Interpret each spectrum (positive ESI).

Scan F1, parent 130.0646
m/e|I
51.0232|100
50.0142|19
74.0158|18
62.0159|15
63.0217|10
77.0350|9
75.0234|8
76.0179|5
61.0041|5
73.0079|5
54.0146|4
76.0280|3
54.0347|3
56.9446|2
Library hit: Quinoline; C9H7N; [M+H]+; c1ccnc2ccccc12. Belongs to Organoheterocyclic compounds / Quinolines and derivatives. Retention time: 1.6 min.
Peak assignments: 51.0232 C4H3+ loss of C5H5N | 63.0217 C5H3+ loss of C4H5N

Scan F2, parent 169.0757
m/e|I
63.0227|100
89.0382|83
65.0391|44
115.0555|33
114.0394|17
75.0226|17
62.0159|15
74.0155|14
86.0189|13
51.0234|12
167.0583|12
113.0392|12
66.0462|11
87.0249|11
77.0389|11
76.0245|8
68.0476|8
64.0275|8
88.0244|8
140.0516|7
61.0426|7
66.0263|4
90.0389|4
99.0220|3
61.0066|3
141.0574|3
Composition C11H9N2+; not identified further. (p = 1.00). Retention time: 1.6 min.
Peak assignments: 51.0234 C4H3+ loss of C7H6N2 | 63.0227 C5H3+ loss of C6H6N2 | 65.0391 C5H5+ loss of C6H4N2 | 77.0389 C6H5+ loss of C5H4N2 | 89.0382 C7H5+ loss of C4H4N2 | 113.0392 C9H5+ loss of C2H4N2 | 115.0555 C9H7+ loss of C2H2N2

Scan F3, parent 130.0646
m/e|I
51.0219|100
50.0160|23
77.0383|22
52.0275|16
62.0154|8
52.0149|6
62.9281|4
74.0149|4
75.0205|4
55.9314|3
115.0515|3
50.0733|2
Composition C9H8N+; not identified further. Likely class: Quinolines and derivatives. (p = 0.99). Retention time: 1.6 min.
Peak assignments: 51.0219 C4H3+ loss of C5H5N | 77.0383 C6H5+ loss of C3H3N

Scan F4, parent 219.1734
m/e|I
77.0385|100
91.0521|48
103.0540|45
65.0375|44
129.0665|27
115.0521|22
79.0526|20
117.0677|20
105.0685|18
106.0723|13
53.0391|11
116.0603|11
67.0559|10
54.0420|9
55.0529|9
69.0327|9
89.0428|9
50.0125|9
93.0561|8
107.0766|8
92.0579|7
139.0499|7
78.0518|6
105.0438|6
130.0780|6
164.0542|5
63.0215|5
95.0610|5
Composition C15H23O+; not identified further. (p = 0.99). Retention time: 1.7 min.
Peak assignments: 53.0391 C4H5+ loss of C11H18O | 55.0529 C4H7+ loss of C11H16O | 63.0215 C5H3+ loss of C10H20O | 65.0375 C5H5+ loss of C10H18O | 69.0327 C4H5O+ loss of C11H18 | 77.0385 C6H5+ loss of C9H18O | 79.0526 C6H7+ loss of C9H16O | 103.0540 C8H7+ loss of C7H16O | 105.0685 C8H9+ loss of C7H14O

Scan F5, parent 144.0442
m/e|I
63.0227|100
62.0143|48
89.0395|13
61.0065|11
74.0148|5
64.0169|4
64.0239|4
Composition C9H6NO+; not identified further. (p = 1.00). Retention time: 1.8 min.
Peak assignments: 63.0227 C5H3+ loss of C4H3NO | 89.0395 C7H5+ loss of C2HNO

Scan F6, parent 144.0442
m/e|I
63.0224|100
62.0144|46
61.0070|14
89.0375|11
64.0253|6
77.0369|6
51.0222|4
Composition C9H6NO+; not identified further. (p = 1.00). Retention time: 1.8 min.
Peak assignments: 63.0224 C5H3+ loss of C4H3NO | 77.0369 C6H5+ loss of C3HNO | 89.0375 C7H5+ loss of C2HNO

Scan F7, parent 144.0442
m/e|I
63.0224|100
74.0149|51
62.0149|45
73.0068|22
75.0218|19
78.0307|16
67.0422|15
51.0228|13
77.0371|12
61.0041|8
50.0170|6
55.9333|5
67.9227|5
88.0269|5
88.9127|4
Composition C9H6NO+; not identified further. (p = 1.00). Retention time: 1.8 min.
Peak assignments: 51.0228 C4H3+ loss of C5H3NO | 63.0224 C5H3+ loss of C4H3NO | 77.0371 C6H5+ loss of C3HNO

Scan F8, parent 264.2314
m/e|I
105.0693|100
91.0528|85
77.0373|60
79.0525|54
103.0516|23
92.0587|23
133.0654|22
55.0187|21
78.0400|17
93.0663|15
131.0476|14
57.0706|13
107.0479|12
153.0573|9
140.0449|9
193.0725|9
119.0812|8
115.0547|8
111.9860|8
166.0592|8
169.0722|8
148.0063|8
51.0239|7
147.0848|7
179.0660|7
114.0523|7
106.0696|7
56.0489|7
Composition C17H30NO+; not identified further. (p = 0.99). Retention time: 1.8 min.
Peak assignments: 51.0239 C4H3+ | 55.0187 C3H3O+ | 56.0489 C3H6N+ | 57.0706 C4H9+ | 77.0373 C6H5+ loss of C11H25NO | 79.0525 C6H7+ loss of C11H23NO | 91.0528 C7H7+ loss of C10H23NO | 105.0693 C8H9+ loss of C9H21NO | 107.0479 C7H7O+ loss of C10H23N | 115.0547 C9H7+ loss of C8H23NO | 133.0654 C9H9O+ loss of C8H21N

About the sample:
Source: Antarctic bacteria
MS platform: Agilent QTOF
Run details: treatment: lipopolysaccharide (LPS); medium: M2
Data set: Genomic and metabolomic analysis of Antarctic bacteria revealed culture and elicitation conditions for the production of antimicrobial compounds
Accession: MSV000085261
